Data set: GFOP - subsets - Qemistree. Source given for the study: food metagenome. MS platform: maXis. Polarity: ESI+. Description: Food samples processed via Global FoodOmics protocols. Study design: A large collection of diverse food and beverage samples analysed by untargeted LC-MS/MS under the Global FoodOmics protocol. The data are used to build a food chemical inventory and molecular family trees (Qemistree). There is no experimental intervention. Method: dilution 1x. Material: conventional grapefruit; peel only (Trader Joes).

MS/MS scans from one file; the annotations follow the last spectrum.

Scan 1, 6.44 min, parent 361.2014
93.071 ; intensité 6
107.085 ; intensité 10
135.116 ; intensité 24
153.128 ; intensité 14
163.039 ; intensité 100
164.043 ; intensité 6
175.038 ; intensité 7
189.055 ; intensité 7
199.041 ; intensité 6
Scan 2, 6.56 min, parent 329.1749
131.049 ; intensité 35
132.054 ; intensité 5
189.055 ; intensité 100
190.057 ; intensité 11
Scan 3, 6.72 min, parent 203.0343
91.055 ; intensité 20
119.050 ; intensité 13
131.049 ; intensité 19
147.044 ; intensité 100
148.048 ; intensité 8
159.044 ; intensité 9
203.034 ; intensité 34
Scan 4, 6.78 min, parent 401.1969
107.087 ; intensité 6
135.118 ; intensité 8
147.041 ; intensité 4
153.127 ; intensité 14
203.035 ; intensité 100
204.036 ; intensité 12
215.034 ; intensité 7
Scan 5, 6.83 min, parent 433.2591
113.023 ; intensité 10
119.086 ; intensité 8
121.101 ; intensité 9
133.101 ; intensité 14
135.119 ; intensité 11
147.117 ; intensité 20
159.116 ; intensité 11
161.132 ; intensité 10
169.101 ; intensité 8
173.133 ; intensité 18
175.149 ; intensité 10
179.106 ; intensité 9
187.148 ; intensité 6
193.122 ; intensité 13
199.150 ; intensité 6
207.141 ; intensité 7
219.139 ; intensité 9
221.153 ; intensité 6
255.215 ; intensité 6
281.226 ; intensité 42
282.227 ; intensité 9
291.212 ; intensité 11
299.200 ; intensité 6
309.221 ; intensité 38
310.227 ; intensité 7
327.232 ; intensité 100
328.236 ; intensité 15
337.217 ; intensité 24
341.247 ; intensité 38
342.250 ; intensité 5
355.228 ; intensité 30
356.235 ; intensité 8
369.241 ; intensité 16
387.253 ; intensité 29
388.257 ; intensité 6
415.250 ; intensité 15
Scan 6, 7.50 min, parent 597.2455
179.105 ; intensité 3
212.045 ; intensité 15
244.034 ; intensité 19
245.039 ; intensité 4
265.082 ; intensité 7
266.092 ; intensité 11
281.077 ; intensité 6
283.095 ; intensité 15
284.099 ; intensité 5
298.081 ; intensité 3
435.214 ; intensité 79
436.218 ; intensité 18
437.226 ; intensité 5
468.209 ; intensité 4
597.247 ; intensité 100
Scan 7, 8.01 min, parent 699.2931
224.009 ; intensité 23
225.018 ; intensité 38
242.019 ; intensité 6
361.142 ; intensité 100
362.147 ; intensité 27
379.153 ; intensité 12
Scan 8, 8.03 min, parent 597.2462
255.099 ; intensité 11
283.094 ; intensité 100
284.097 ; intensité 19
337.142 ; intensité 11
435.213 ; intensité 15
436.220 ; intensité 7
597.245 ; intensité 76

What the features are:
1 (361.2014): C21H29O5+; most likely C21H28O5 as [M+H]+. No structure assigned. Class: Coumarins and derivatives.
Candidates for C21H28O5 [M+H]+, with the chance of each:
  7'-O-Ethylmarmi, CCOC(C)(C)C(O)CCC(C)=CCOc1ccc2ccc(=O)oc2c1, p=0.50
  CCOC(CCC(C)=CCOc1ccc2ccc(=O)oc2c1)C(C)(C)O (in silico), p=0.03
  other, p=0.47
2 (329.1749): The ion is C20H25O4+.
3 (203.0343): The ion is C11H7O4+. Class: Coumarins and derivatives. Possibly an in-source product of 4.
4 (401.1969): C23H29O6+; most likely C23H28O6 as [M+H]+. No structure assigned. Class: Coumarins and derivatives. This ion alone may not settle the call.
5 (433.2591): C25H37O6+; most likely C25H36O6 as [M+H]+. No structure assigned.
6 (597.2455): C34H38NaO8+; most likely C34H38O8 as [M+Na]+. No structure assigned. Class: Coumarins and derivatives.
7 (699.2931): The ion is C42H44NaO8+. Class: Prenol lipids.
8 (597.2462): C34H38NaO8+; most likely C34H38O8 as [M+Na]+. No structure assigned. Class: Coumarins and derivatives.
